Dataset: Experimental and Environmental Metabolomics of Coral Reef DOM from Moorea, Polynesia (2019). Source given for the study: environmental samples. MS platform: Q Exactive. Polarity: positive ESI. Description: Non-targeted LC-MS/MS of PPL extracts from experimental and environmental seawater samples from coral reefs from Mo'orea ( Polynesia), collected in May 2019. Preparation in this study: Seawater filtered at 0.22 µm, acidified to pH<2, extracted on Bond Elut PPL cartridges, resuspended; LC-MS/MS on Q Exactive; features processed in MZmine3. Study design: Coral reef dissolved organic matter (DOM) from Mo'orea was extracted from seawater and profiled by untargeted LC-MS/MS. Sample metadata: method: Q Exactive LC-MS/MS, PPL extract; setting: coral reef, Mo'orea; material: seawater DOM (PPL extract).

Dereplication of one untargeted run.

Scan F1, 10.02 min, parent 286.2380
Peak: 81.0702, Intensity: 909 C6H9+; Peak: 83.0858, Intensity: 490 C6H11+; Peak: 93.0700, Intensity: 384; Peak: 95.0856, Intensity: 1512 C7H11+; Peak: 97.1014, Intensity: 514 C7H13+; Peak: 107.0857, Intensity: 533 C8H11+;
Peak: 109.1013, Intensity: 1216 C8H13+; Peak: 121.1013, Intensity: 964 C9H13+; Peak: 123.1170, Intensity: 362; Peak: 135.1170, Intensity: 1149 C10H15+; Peak: 138.1279, Intensity: 443 C9H16N+; Peak: 149.1327, Intensity: 454 C11H17+;
Peak: 152.1436, Intensity: 585 C10H18N+; Peak: 166.1592, Intensity: 292; Peak: 191.1796, Intensity: 1456 C14H23+ (loss of C2H9NO3); Peak: 201.1641, Intensity: 362; Peak: 208.2062, Intensity: 1625 C14H26N+ (loss of C2H6O3); Peak: 209.1903, Intensity: 809 C14H25O+ (loss of C2H7NO2);
Peak: 226.2169, Intensity: 422 C14H28NO+ (loss of C2H4O2); Peak: 236.2012, Intensity: 710 C15H26NO+ (loss of CH6O2); Peak: 251.2012, Intensity: 575 C16H27O2+ (loss of H2O + NH3); Peak: 254.2118, Intensity: 10000 C15H28NO2+ (loss of CH4O)
Ion formula C16H32NO3+; adduct and structure open. (p = 1.00)

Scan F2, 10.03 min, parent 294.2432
Peak: 79.0545, Intensity: 2417 C6H7+; Peak: 81.0702, Intensity: 4275 C6H9+; Peak: 91.0544, Intensity: 1805 C7H7+; Peak: 93.0700, Intensity: 4331 C7H9+; Peak: 95.0857, Intensity: 5107 C7H11+; Peak: 99.0806, Intensity: 9126 C6H11O+;
Peak: 105.0700, Intensity: 2048 C8H9+; Peak: 107.0857, Intensity: 3130 C8H11+; Peak: 119.0857, Intensity: 2971 C9H11+; Peak: 121.1013, Intensity: 3557 C9H13+; Peak: 133.1013, Intensity: 2920 C10H13+; Peak: 135.1170, Intensity: 3972 C10H15+;
Peak: 145.1014, Intensity: 2457 C11H13+; Peak: 151.1120, Intensity: 6206 C10H15O+; Peak: 161.1328, Intensity: 6899 C12H17+; Peak: 163.1120, Intensity: 3176 C11H15O+; Peak: 179.1433, Intensity: 10000 C12H19O+; Peak: 196.1699, Intensity: 6387 C12H22NO+ (loss of C6H10O);
Peak: 241.1954, Intensity: 2096 C18H25+ (loss of 2 H2O + NH3); Peak: 259.2062, Intensity: 3325 C18H27O+ (loss of H2O + NH3); Peak: 277.2160, Intensity: 6377 C18H29O2+ (loss of NH3); Peak: 294.2437, Intensity: 2603 precursor
Ion formula C18H32NO2+; adduct and structure open. (p = 0.91)

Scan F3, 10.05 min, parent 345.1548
Peak: 81.0702, Intensity: 588 C6H9+; Peak: 88.0759, Intensity: 1001; Peak: 93.0700, Intensity: 500 C7H9+; Peak: 95.0857, Intensity: 776 C7H11+; Peak: 107.0853, Intensity: 424 C8H11+; Peak: 109.1013, Intensity: 588 C8H13+;
Peak: 113.0234, Intensity: 646 C5H5O3+; Peak: 115.0755, Intensity: 946 C6H11O2+; Peak: 121.1014, Intensity: 498 C9H13+; Peak: 129.0184, Intensity: 3809 C5H5O4+; Peak: 139.0028, Intensity: 4468; Peak: 157.0135, Intensity: 10000 C6H5O5+;
Peak: 183.0652, Intensity: 523 C9H11O4+; Peak: 185.0813, Intensity: 1556 C9H13O4+; Peak: 211.0605, Intensity: 716 C10H11O5+; Peak: 213.0759, Intensity: 863 C10H13O5+; Peak: 277.2167, Intensity: 533; Peak: 284.2665, Intensity: 453;
Peak: 285.1332, Intensity: 2422 C14H21O6+ (loss of C2H4O2); Peak: 327.1951, Intensity: 934; Peak: 327.2349, Intensity: 566; Peak: 328.2028, Intensity: 1730
Ion formula C16H25O8+; adduct and structure open. (p = 1.00)

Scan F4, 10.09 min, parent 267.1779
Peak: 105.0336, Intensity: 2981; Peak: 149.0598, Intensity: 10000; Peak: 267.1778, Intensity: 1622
Unassigned.

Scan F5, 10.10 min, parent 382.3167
Peak: 85.1014, Intensity: 2028 C6H13+; Peak: 89.0598, Intensity: 10000 C4H9O2+; Peak: 117.0911, Intensity: 217; Peak: 127.1483, Intensity: 237; Peak: 133.0860, Intensity: 5391 C6H13O3+; Peak: 151.0966, Intensity: 392;
Peak: 171.1745, Intensity: 234; Peak: 177.1123, Intensity: 953 C8H17O4+; Peak: 195.1228, Intensity: 303; Peak: 215.2009, Intensity: 731; Peak: 239.1491, Intensity: 2010 C10H23O6+; Peak: 259.2273, Intensity: 303;
Peak: 365.2903, Intensity: 3113 C19H41O6+ (loss of NH3)
Likely formula C19H40O6 ([M+NH4]+, ion C19H44NO6+). Likely class: Organooxygen compounds. (p = 1.00).
Structure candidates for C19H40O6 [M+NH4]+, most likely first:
- 30% 3,6,9,12,15-Pentaoxatetracosan-1-ol, CCCCCCCCCOCCOCCOCCOCCOCCO
- 5% CC(C)CCCCCCOCCOCCOCCOCCOCCO
- 3% CCCCCC(C)CCOCCOCCOCCOCCOCCO
- 62% not listed

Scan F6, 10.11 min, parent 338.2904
Peak: 85.1013, Intensity: 1865 C6H13+; Peak: 89.0598, Intensity: 10000; Peak: 107.0704, Intensity: 557 C4H11O3+; Peak: 133.0860, Intensity: 4136; Peak: 151.0966, Intensity: 583 C6H15O4+; Peak: 177.1123, Intensity: 1017;
Peak: 195.1228, Intensity: 3855 C8H19O5+; Peak: 215.2008, Intensity: 551; Peak: 321.2639, Intensity: 4766 C17H37O5+ (loss of NH3)
Likely formula C17H36O5 ([M+NH4]+, ion C17H40NO5+). Likely class: Organooxygen compounds. (p = 1.00).
Structure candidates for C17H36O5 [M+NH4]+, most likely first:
- 34% 2-[2-[2-(2-nonoxyethoxy)ethoxy]ethoxy]ethanol, CCCCCCCCCOCCOCCOCCOCCO
- 6% 2-[2-[2-[2-(7-methyloctoxy)ethoxy]ethoxy]ethoxy]ethanol, CC(C)CCCCCCOCCOCCOCCOCCO
- 60% not listed

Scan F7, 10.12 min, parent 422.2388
Peak: 101.0598, Intensity: 10000 C5H9O2+; Peak: 129.0183, Intensity: 1562 C5H5O4+; Peak: 185.0811, Intensity: 1024 C9H13O4+
Likely formula C19H32O9 ([M+NH4]+, ion C19H36NO9+). Likely class: Carboxylic acids and derivatives. (p = 0.78)

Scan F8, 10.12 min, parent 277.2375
Peak: 81.0702, Intensity: 610 C6H9+; Peak: 83.0858, Intensity: 852 C6H11+; Peak: 85.1014, Intensity: 2122 C6H13+; Peak: 89.0598, Intensity: 10000; Peak: 93.0701, Intensity: 590 C7H9+; Peak: 95.0856, Intensity: 695 C7H11+;
Peak: 105.0700, Intensity: 569 C8H9+; Peak: 107.0856, Intensity: 713 C8H11+; Peak: 109.1012, Intensity: 722 C8H13+; Peak: 133.0860, Intensity: 1810; Peak: 151.0967, Intensity: 3013 C6H15O4+; Peak: 161.0420, Intensity: 1255;
Peak: 163.0578, Intensity: 646; Peak: 175.0578, Intensity: 2646; Peak: 177.0735, Intensity: 1049; Peak: 189.0735, Intensity: 4478; Peak: 191.0892, Intensity: 535; Peak: 203.0891, Intensity: 4368;
Peak: 217.1048, Intensity: 2474; Peak: 231.1199, Intensity: 734; Peak: 259.2052, Intensity: 804; Peak: 260.1604, Intensity: 606
Likely formula C15H32O4 ([M+H]+, ion C15H33O4+). (p = 0.97).
Structure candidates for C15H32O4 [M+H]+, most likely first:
- 15% 2-[2-(2-nonoxyethoxy)ethoxy]ethanol, CCCCCCCCCOCCOCCOCCO
- 85% not listed
